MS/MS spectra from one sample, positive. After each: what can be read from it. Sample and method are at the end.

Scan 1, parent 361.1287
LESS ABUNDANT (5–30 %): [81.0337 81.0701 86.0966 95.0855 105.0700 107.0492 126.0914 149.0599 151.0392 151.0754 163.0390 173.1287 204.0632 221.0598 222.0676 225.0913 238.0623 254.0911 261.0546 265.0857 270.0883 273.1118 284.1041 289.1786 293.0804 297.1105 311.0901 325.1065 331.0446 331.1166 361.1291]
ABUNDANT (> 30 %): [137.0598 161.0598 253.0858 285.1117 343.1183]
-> Ion C19H21O7+, likely [M+H]+ of C19H20O7; structure open. (p = 0.92). tR 2.9 min.
Chance of each structure for C19H20O7 [M+H]+: 15% Curlignan, COC(=O)c1cc(OC)c2c(c1)C(CO)C(c1ccc(O)c(OC)c1)O2 | 5% COc1cc(C2Oc3c(OC)cc(C(=O)CO)cc3C2CO)ccc1O (in silico) | 80% something else
Peak formulas, by exact mass: 361.1291 C19H21O7+ precursor | 343.1183 C19H19O6+ loss of H2O | 331.1166 C18H19O6+ loss of CH2O | 325.1065 C19H17O5+ loss of 2 H2O | 311.0901 C18H15O5+ loss of CH6O2 | 297.1105 C18H17O4+ loss of CH2O2 + H2O | 293.0804 C18H13O4+ loss of CH8O3 | 285.1117 C17H17O4+ loss of C2H4O3 | 284.1041 C17H16O4+• | 273.1118 C16H17O4+ loss of C3H4O3 | 270.0883 C16H14O4+• | 265.0857 C17H13O3+ loss of C2H8O4 | 261.0546 C17H9O3+ loss of C2H12O4 | 253.0858 C16H13O3+ loss of C3H8O4 | 225.0913 C15H13O2+ loss of C4H8O5 | 163.0390 C9H7O3+ loss of C10H14O4 | 161.0598 C10H9O2+ | 151.0754 C9H11O2+ | 151.0392 C8H7O3+ | 149.0599 C9H9O2+ | 137.0598 C8H9O2+ | 107.0492 C7H7O+ | 105.0700 C8H9+ | 95.0855 C7H11+ | 81.0701 C6H9+ | 81.0337 C5H5O+

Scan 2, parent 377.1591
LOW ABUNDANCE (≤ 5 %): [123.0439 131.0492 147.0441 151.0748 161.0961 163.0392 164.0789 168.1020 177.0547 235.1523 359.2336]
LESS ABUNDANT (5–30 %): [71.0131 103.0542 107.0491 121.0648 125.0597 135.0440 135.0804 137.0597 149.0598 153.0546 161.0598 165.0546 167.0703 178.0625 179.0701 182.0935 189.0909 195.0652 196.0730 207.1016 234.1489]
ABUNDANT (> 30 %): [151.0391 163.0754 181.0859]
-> Ion C20H25O7+, likely [M+H]+ of C20H24O7; structure open. (p = 0.90). tR 3.0 min.
Chance of each structure for C20H24O7 [M+H]+: 14% COc1cc(C(=O)C(CO)Oc2ccc(CCCO)cc2OC)ccc1O (in silico) | 86% something else
Peak formulas, by exact mass: 207.1016 C12H15O3+ loss of C8H10O4 | 196.0730 C10H12O4+• | 195.0652 C10H11O4+ loss of C10H14O3 | 189.0909 C12H13O2+ loss of C8H12O5 | 181.0859 C10H13O3+ loss of C10H12O4 | 179.0701 C10H11O3+ loss of C10H14O4 | 178.0625 C10H10O3+• | 177.0547 C10H9O3+ | 167.0703 C9H11O3+ | 165.0546 C9H9O3+ | 163.0754 C10H11O2+ | 163.0392 C9H7O3+ | 161.0961 C11H13O+ | 161.0598 C10H9O2+ | 153.0546 C8H9O3+ | 151.0391 C8H7O3+ | 149.0598 C9H9O2+ | 137.0597 C8H9O2+ | 135.0804 C9H11O+ | 135.0440 C8H7O2+ | 125.0597 C7H9O2+ | 121.0648 C8H9O+ | 107.0491 C7H7O+ | 103.0542 C8H7+ | 71.0131 C3H3O2+

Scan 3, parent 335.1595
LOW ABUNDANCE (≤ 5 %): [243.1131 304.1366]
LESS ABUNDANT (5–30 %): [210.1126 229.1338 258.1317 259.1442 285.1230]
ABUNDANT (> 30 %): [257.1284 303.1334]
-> Ion C17H23N2O5+, likely [M+H]+ of C17H22N2O5; structure open. (p = 0.98). tR 3.1 min.
Peak formulas, by exact mass: 303.1334 C16H19N2O4+ loss of CH4O | 285.1230 C16H17N2O3+ loss of CH6O2 | 259.1442 C15H19N2O2+ loss of C2H4O3 | 257.1284 C15H17N2O2+ loss of C2H6O3 | 243.1131 C14H15N2O2+ loss of C3H8O3 | 229.1338 C14H17N2O+ loss of C3H6O4 | 210.1126 C11H16NO3+ loss of C6H7NO2

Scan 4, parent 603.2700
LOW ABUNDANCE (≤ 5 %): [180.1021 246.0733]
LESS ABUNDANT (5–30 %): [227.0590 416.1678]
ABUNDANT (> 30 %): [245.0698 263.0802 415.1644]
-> Not annotated. tR 2.9 min.

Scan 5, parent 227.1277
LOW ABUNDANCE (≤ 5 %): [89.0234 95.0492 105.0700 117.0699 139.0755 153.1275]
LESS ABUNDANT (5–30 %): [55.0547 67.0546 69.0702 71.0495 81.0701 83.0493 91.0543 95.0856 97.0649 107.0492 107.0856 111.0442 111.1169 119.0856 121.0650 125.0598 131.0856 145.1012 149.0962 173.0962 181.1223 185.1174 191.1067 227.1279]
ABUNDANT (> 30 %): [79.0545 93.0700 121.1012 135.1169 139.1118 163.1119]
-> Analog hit: Dodecanedioic acid | O=C(O)CCCCCCCCCCC(=O)O | [M+H]+ | delta -4.0313 | -H4. (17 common, 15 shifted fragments) Formula C12H18O4, [M+H]+. The formula is firmer than the structure. tR 2.9 min.
Peak formulas, by exact mass: 227.1279 C12H19O4+ precursor | 191.1067 C12H15O2+ loss of 2 H2O | 181.1223 C11H17O2+ loss of CH2O2 | 173.0962 C12H13O+ loss of 3 H2O | 163.1119 C11H15O+ loss of CH2O2 + H2O | 145.1012 C11H13+ loss of CH6O4 | 131.0856 C10H11+ loss of C2H8O4 | 125.0598 C7H9O2+ loss of C5H10O2 | 121.0650 C8H9O+ loss of C4H10O3 | 119.0856 C9H11+ loss of C3H8O4 | 117.0699 C9H9+ loss of C3H10O4 | 111.0442 C6H7O2+ loss of C6H12O2 | 107.0856 C8H11+ loss of C4H8O4 | 107.0492 C7H7O+ loss of C5H12O3 | 105.0700 C8H9+ loss of C4H10O4 | 97.0649 C6H9O+ loss of C6H10O3 | 95.0856 C7H11+ loss of C5H8O4 | 95.0492 C6H7O+ loss of C6H12O3 | 93.0700 C7H9+ loss of C5H10O4 | 91.0543 C7H7+ loss of C5H12O4 | 83.0493 C5H7O+ loss of C7H12O3 | 81.0701 C6H9+ loss of C6H10O4 | 79.0545 C6H7+ loss of C6H12O4 | 71.0495 C4H7O+ loss of C8H12O3 | 69.0702 C5H9+ loss of C7H10O4 | 67.0546 C5H7+ loss of C7H12O4 | 55.0547 C4H7+ loss of C8H12O4

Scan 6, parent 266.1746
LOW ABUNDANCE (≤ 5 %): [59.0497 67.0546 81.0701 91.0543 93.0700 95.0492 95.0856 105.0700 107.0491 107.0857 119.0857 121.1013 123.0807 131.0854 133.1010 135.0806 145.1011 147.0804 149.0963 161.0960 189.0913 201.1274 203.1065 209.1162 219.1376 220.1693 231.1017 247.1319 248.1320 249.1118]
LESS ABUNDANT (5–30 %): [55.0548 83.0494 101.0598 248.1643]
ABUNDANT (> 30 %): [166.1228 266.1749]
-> The ion is C15H24NO3+. (p = 0.99). tR 2.9 min.
Peak formulas, by exact mass: 266.1749 C15H24NO3+ precursor | 248.1643 C15H22NO2+ loss of H2O | 220.1693 C14H22NO+ loss of CH2O2 | 219.1376 C14H19O2+ loss of CH5NO | 209.1162 C12H17O3+ loss of C3H7N | 203.1065 C13H15O2+ loss of C2H9NO | 201.1274 C14H17O+ loss of CH7NO2 | 189.0913 C12H13O2+ loss of C3H11NO | 166.1228 C10H16NO+ loss of C5H8O2 | 161.0960 C11H13O+ loss of C4H11NO2 | 149.0963 C10H13O+ loss of C5H11NO2 | 147.0804 C10H11O+ loss of C5H13NO2 | 145.1011 C11H13+ loss of C4H11NO3 | 135.0806 C9H11O+ loss of C6H13NO2 | 131.0854 C10H11+ loss of C5H13NO3 | 123.0807 C8H11O+ loss of C7H13NO2 | 119.0857 C9H11+ loss of C6H13NO3 | 107.0857 C8H11+ loss of C7H13NO3 | 107.0491 C7H7O+ loss of C8H17NO2 | 105.0700 C8H9+ loss of C7H15NO3 | 101.0598 C5H9O2+ loss of C10H15NO | 95.0856 C7H11+ loss of C8H13NO3 | 95.0492 C6H7O+ loss of C9H17NO2 | 93.0700 C7H9+ loss of C8H15NO3 | 91.0543 C7H7+ loss of C8H17NO3 | 83.0494 C5H7O+ loss of C10H17NO2 | 81.0701 C6H9+ loss of C9H15NO3 | 67.0546 C5H7+ loss of C10H17NO3 | 59.0497 C3H7O+ | 55.0548 C4H7+

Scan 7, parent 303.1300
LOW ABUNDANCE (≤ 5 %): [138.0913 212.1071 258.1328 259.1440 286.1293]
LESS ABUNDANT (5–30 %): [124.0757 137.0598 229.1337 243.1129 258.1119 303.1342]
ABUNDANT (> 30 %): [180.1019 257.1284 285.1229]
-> Not annotated. tR 3.1 min.

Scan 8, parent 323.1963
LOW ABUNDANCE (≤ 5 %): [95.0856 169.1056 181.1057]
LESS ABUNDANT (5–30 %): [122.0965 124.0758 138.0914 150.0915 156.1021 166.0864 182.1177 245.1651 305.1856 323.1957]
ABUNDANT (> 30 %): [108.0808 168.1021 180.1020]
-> Tentative composition C17H27N2O4+. (p = 0.64). tR 2.9 min.
Peak formulas, by exact mass: 323.1957 C17H27N2O4+ precursor | 305.1856 C17H25N2O3+ loss of H2O | 245.1651 C15H21N2O+ loss of C2H6O3 | 182.1177 C10H16NO2+ loss of C7H11NO2 | 180.1020 C10H14NO2+ loss of C7H13NO2 | 168.1021 C9H14NO2+ loss of C8H13NO2 | 166.0864 C9H12NO2+ loss of C8H15NO2 | 156.1021 C8H14NO2+ loss of C9H13NO2 | 150.0915 C9H12NO+ loss of C8H15NO3 | 138.0914 C8H12NO+ loss of C9H15NO3 | 124.0758 C7H10NO+ loss of C10H17NO3 | 122.0965 C8H12N+ | 108.0808 C7H10N+ | 95.0856 C7H11+

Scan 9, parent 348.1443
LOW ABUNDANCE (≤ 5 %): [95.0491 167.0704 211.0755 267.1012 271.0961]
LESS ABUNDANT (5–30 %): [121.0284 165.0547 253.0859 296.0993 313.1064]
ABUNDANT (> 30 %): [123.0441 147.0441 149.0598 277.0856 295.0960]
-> Ion C18H22NO6+, likely [M+NH4]+ of C18H18O6; structure open. (p = 0.99). tR 2.8 min.
Chance of each structure for C18H18O6 [M+NH4]+: 12% O=C(O)CC(c1cccc(O)c1)C(CC(=O)O)c1cccc(O)c1 (in silico) | 4% O=C(O)CCc1ccc(Oc2cc(CCC(=O)O)ccc2O)cc1 | 84% something else
Peak formulas, by exact mass: 313.1064 C18H17O5+ loss of H2O + NH3 | 295.0960 C18H15O4+ loss of 2 H2O + NH3 | 277.0856 C18H13O3+ loss of H9NO3 | 271.0961 C16H15O4+ loss of C2H7NO2 | 267.1012 C17H15O3+ loss of CH7NO3 | 253.0859 C16H13O3+ loss of C2H9NO3 | 165.0547 C9H9O3+ loss of C9H13NO3 | 149.0598 C9H9O2+ loss of C9H13NO4 | 147.0441 C9H7O2+ | 123.0441 C7H7O2+ | 121.0284 C7H5O2+ | 95.0491 C6H7O+

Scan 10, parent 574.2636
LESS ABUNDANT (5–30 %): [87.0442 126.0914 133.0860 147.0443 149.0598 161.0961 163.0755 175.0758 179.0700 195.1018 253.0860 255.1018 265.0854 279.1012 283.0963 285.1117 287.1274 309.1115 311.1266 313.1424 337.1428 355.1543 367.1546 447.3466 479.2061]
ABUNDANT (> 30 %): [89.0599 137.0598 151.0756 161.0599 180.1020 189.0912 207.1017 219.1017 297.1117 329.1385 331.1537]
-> The ion is C30H40NO10+. (p = 0.99). tR 3.1 min.
Peak formulas, by exact mass: 479.2061 C28H31O7+ loss of C2H9NO3 | 367.1546 C22H23O5+ | 355.1543 C21H23O5+ | 337.1428 C21H21O4+ | 331.1537 C19H23O5+ | 329.1385 C19H21O5+ | 313.1424 C19H21O4+ | 311.1266 C19H19O4+ | 309.1115 C19H17O4+ | 297.1117 C18H17O4+ | 287.1274 C17H19O4+ | 285.1117 C17H17O4+ | 283.0963 C17H15O4+ | 279.1012 C18H15O3+ | 265.0854 C17H13O3+ | 255.1018 C16H15O3+ | 253.0860 C16H13O3+ | 219.1017 C13H15O3+ | 207.1017 C12H15O3+ | 195.1018 C11H15O3+ | 189.0912 C12H13O2+ | 180.1020 C10H14NO2+ | 179.0700 C10H11O3+ | 175.0758 C11H11O2+ | 163.0755 C10H11O2+ | 161.0961 C11H13O+ | 161.0599 C10H9O2+ | 151.0756 C9H11O2+ | 149.0598 C9H9O2+ | 147.0443 C9H7O2+ | 137.0598 C8H9O2+ | 89.0599 C4H9O2+ | 87.0442 C4H7O2+

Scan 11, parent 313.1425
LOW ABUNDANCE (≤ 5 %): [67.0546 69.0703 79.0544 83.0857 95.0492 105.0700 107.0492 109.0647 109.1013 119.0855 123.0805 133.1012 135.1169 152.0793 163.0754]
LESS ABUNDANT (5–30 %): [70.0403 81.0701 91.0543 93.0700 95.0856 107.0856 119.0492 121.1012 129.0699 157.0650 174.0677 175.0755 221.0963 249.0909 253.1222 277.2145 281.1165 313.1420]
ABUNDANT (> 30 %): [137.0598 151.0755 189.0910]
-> The ion is C19H21O4+. (p = 1.00). tR 3.1 min.
Peak formulas, by exact mass: 313.1420 C19H21O4+ precursor | 281.1165 C18H17O3+ loss of CH4O | 253.1222 C17H17O2+ loss of C2H4O2 | 249.0909 C17H13O2+ loss of C2H8O2 | 221.0963 C16H13O+ loss of C3H8O3 | 189.0910 C12H13O2+ loss of C7H8O2 | 175.0755 C11H11O2+ loss of C8H10O2 | 157.0650 C11H9O+ loss of C8H12O3 | 151.0755 C9H11O2+ loss of C10H10O2 | 137.0598 C8H9O2+ loss of C11H12O2 | 129.0699 C10H9+ loss of C9H12O4 | 119.0492 C8H7O+ loss of C11H14O3 | 109.1013 C8H13+ | 107.0856 C8H11+ | 95.0856 C7H11+ | 95.0492 C6H7O+ | 93.0700 C7H9+ | 91.0543 C7H7+ | 81.0701 C6H9+

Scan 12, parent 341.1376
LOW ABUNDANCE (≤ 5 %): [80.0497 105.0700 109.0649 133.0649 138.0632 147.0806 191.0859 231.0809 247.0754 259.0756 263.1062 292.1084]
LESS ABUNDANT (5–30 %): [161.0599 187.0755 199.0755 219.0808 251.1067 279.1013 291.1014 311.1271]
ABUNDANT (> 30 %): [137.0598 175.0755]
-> The ion is C20H21O5+. (p = 1.00). tR 3.1 min.
Chance of each structure for C20H22O6 [M+H-H2O]+: 9% Dehydrodiconiferyl alcohol, COc1cc(C2Oc3c(OC)cc(C=CCO)cc3C2CO)ccc1O | 3% COc1cc(C2Oc3cc(C=CCO)cc(OC)c3C2CO)ccc1O | 88% something else
Peak formulas, by exact mass: 311.1271 C19H19O4+ loss of CH2O | 291.1014 C19H15O3+ loss of CH6O2 | 279.1013 C18H15O3+ loss of C2H6O2 | 251.1067 C17H15O2+ loss of C3H6O3 | 247.0754 C17H11O2+ loss of C3H10O3 | 219.0808 C16H11O+ loss of C4H10O4 | 199.0755 C13H11O2+ loss of C7H10O3 | 187.0755 C12H11O2+ loss of C8H10O3 | 175.0755 C11H11O2+ loss of C9H10O3 | 161.0599 C10H9O2+ loss of C10H12O3 | 137.0598 C8H9O2+ | 133.0649 C9H9O+ | 105.0700 C8H9+

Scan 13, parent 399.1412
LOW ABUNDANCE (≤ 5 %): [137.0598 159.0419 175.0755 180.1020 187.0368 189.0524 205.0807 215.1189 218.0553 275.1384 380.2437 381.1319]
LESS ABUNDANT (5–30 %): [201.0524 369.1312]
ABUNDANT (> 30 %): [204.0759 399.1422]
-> Ion C20H24NaO7+, likely [M+Na]+ of C20H24O7; structure open. (p = 0.96). tR 3.0 min.
Chance of each structure for C20H24O7 [M+Na]+: 21% COc1cc(C(=O)C(CO)Oc2ccc(CCCO)cc2OC)ccc1O (in silico) | 79% something else
Peak formulas, by exact mass: 399.1422 C20H24NaO7+ precursor | 381.1319 C20H22NaO6+ loss of H2O | 369.1312 C19H22NaO6+ loss of CH2O | 204.0759 C10H13NaO3+• | 201.0524 C10H10NaO3+ loss of C10H14O4 | 189.0524 C9H10NaO3+ | 187.0368 C9H8NaO3+ | 159.0419 C8H8NaO2+

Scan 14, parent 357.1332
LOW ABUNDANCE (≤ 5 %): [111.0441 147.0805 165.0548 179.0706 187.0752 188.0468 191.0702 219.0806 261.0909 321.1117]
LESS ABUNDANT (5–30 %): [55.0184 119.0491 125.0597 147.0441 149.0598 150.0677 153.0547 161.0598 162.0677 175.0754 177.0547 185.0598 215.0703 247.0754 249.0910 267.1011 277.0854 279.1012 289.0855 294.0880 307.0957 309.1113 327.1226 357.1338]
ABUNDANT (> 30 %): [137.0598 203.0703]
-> The ion is C20H21O6+. (p = 1.00). tR 2.8 min.
Chance of each structure: 17% Balanophonin, COc1cc(C2Oc3c(OC)cc(C=CC=O)cc3C2CO)ccc1O as [M+H]+ | 4% Erythro-Guaiacylglycerol-beta-coniferyl aldehyde ether, COc1cc(C(O)C(CO)Oc2ccc(C=CC=O)cc2OC)ccc1O as [M+H-H2O]+ | 3% Pluviatilol, COc1cc(C2OCC3C(c4ccc5c(c4)OCO5)OCC23)ccc1O as [M+H]+ | 76% something else
Peak formulas, by exact mass: 357.1338 C20H21O6+ precursor | 327.1226 C19H19O5+ loss of CH2O | 321.1117 C20H17O4+ loss of 2 H2O | 309.1113 C19H17O4+ loss of CH4O2 | 307.0957 C19H15O4+ loss of CH6O2 | 289.0855 C19H13O3+ loss of CH8O3 | 279.1012 C18H15O3+ loss of C2H6O3 | 277.0854 C18H13O3+ loss of C2H8O3 | 267.1011 C17H15O3+ loss of C3H6O3 | 261.0909 C18H13O2+ loss of C2H8O4 | 249.0910 C17H13O2+ loss of C3H8O4 | 247.0754 C17H11O2+ loss of C3H10O4 | 219.0806 C16H11O+ loss of C4H10O5 | 215.0703 C13H11O3+ loss of C7H10O3 | 203.0703 C12H11O3+ loss of C8H10O3 | 191.0702 C11H11O3+ loss of C9H10O3 | 187.0752 C12H11O2+ loss of C8H10O4 | 185.0598 C12H9O2+ loss of C8H12O4 | 179.0706 C10H11O3+ loss of C10H10O3 | 177.0547 C10H9O3+ loss of C10H12O3 | 175.0754 C11H11O2+ loss of C9H10O4 | 165.0548 C9H9O3+ loss of C11H12O3 | 162.0677 C10H10O2+• | 161.0598 C10H9O2+ loss of C10H12O4 | 153.0547 C8H9O3+ | 149.0598 C9H9O2+ | 147.0805 C10H11O+ | 147.0441 C9H7O2+ | 137.0598 C8H9O2+ | 125.0597 C7H9O2+ | 119.0491 C8H7O+ | 111.0441 C6H7O2+ | 55.0184 C3H3O+

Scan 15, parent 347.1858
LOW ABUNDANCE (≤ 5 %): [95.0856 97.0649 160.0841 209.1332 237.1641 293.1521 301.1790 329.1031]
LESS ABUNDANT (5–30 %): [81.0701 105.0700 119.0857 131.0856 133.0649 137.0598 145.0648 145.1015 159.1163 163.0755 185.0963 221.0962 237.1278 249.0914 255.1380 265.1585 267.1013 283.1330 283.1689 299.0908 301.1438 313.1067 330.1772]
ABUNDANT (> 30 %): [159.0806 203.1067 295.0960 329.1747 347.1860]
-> The ion is C20H27O5+. (p = 0.97). tR 3.0 min.
Chance of each structure for C20H26O5 [M+H]+: 6% Gibberellin A44, C=C1CC23CC1(O)CCC2C12CCCC(C)(C(=O)OC1)C2C3C(=O)O | 4% CC12CC(=O)c3occc3C1CCC13CC(O)(CO)C(O)(CCC12)C3 | 4% CC12CCC3c4ccc(O)cc4CCC3C1CC(O)(CC(=O)O)C2O | 86% something else
Peak formulas, by exact mass: 347.1860 C20H27O5+ precursor | 329.1747 C20H25O4+ loss of H2O | 301.1790 C19H25O3+ loss of CH2O2 | 301.1438 C18H21O4+ loss of C2H6O | 293.1521 C20H21O2+ loss of 3 H2O | 283.1689 C19H23O2+ loss of CH2O2 + H2O | 283.1330 C18H19O3+ loss of C2H8O2 | 267.1013 C17H15O3+ loss of C3H12O2 | 265.1585 C19H21O+ loss of CH6O4 | 255.1380 C17H19O2+ loss of C3H8O3 | 249.0914 C17H13O2+ loss of C3H14O3 | 237.1641 C18H21+ loss of C2H6O5 | 237.1278 C17H17O+ loss of C3H10O4 | 209.1332 C16H17+ loss of C4H10O5 | 203.1067 C13H15O2+ loss of C7H12O3 | 185.0963 C13H13O+ loss of C7H14O4 | 163.0755 C10H11O2+ loss of C10H16O3 | 159.1163 C12H15+ loss of C8H12O5 | 159.0806 C11H11O+ loss of C9H16O4 | 145.1015 C11H13+ | 145.0648 C10H9O+ | 137.0598 C8H9O2+ | 133.0649 C9H9O+ | 131.0856 C10H11+ | 119.0857 C9H11+ | 105.0700 C8H9+ | 97.0649 C6H9O+ | 95.0856 C7H11+ | 81.0701 C6H9+

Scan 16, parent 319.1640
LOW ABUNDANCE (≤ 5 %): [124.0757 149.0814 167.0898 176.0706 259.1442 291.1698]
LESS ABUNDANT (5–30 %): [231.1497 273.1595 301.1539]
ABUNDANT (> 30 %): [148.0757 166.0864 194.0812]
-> Ion C17H23N2O4+, likely [M+H]+ of C17H22N2O4; structure open. (p = 0.96). tR 3.0 min.
Peak formulas, by exact mass: 301.1539 C17H21N2O3+ loss of H2O | 291.1698 C16H23N2O3+ loss of CO | 273.1595 C16H21N2O2+ loss of CH2O2 | 259.1442 C15H19N2O2+ loss of C2H4O2 | 231.1497 C14H19N2O+ loss of C3H4O3 | 194.0812 C10H12NO3+ loss of C7H11NO | 166.0864 C9H12NO2+ loss of C8H11NO2 | 148.0757 C9H10NO+ loss of C8H13NO3 | 124.0757 C7H10NO+ loss of C10H13NO3

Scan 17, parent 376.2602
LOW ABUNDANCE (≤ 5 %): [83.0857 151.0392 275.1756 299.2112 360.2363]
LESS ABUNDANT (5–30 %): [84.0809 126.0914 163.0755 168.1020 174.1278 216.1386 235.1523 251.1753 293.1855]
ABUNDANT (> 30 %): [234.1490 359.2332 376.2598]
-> Ion C21H34N3O3+, likely [M+H]+ of C21H33N3O3; structure open. (p = 0.93). tR 3.1 min.
Peak formulas, by exact mass: 376.2598 C21H34N3O3+ precursor | 359.2332 C21H31N2O3+ loss of NH3 | 293.1855 C16H25N2O3+ loss of C5H9N | 251.1753 C14H23N2O2+ loss of C7H11NO | 234.1490 C14H20NO2+ loss of C7H14N2O | 216.1386 C14H18NO+ loss of C7H16N2O2 | 174.1278 C12H16N+ | 168.1020 C9H14NO2+ | 163.0755 C10H11O2+ | 151.0392 C8H7O3+ | 126.0914 C7H12NO+ | 84.0809 C5H10N+ | 83.0857 C6H11+

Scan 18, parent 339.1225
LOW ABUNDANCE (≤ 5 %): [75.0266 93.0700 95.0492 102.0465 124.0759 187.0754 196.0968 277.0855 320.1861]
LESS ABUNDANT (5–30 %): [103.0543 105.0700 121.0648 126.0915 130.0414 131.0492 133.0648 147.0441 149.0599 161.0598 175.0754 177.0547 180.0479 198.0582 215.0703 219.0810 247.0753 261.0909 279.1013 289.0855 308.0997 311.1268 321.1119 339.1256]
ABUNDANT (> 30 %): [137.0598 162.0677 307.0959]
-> The ion is C20H19O5+. (p = 1.00). tR 2.8 min.
Peak formulas, by exact mass: 339.1256 C20H19O5+ precursor | 321.1119 C20H17O4+ loss of H2O | 311.1268 C19H19O4+ loss of CO | 307.0959 C19H15O4+ loss of CH4O | 289.0855 C19H13O3+ loss of CH6O2 | 279.1013 C18H15O3+ loss of C2H4O2 | 261.0909 C18H13O2+ loss of C2H6O3 | 247.0753 C17H11O2+ loss of C3H8O3 | 219.0810 C16H11O+ loss of C4H8O4 | 215.0703 C13H11O3+ loss of C7H8O2 | 177.0547 C10H9O3+ loss of C10H10O2 | 175.0754 C11H11O2+ loss of C9H8O3 | 162.0677 C10H10O2+• | 161.0598 C10H9O2+ loss of C10H10O3 | 149.0599 C9H9O2+ loss of C11H10O3 | 147.0441 C9H7O2+ loss of C11H12O3 | 137.0598 C8H9O2+ | 133.0648 C9H9O+ | 131.0492 C9H7O+ | 121.0648 C8H9O+ | 105.0700 C8H9+ | 103.0543 C8H7+ | 95.0492 C6H7O+ | 93.0700 C7H9+

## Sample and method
Source: Homo sapiens
MS platform: Q Exactive
Sample metadata: method: C18 positive ESI, Q Exactive; material: feces; clinical group: healthy; extract: ethanol-water (9:1)
Dataset: Amerindians UrbanizationGradient
Tags: feces, urine, skin, urban
MassIVE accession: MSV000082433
